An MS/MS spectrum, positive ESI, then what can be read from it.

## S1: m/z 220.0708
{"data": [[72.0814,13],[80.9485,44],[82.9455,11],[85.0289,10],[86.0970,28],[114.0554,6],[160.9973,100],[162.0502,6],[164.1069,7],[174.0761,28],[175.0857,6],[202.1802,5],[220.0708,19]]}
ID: The ion is C6H16NNaO4P+. This ion alone may not settle the call. Observed at 0.7 min.
Peaks:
  220.0708: precursor
  160.9973: C3H7NaO4P+ (C3H9N lost)
  86.0970: C5H12N+
  72.0814: C4H10N+

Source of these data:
Organism or sample type: Homo sapiens
Study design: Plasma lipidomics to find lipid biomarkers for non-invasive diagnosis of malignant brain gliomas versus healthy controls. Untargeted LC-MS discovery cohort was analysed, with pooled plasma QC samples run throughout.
Extract: chloroform/methanol (2:1)
Material: plasma
Dataset: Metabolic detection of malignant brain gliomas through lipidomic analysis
Tags: Malignant brain gliomas, Lipidomics
Accession: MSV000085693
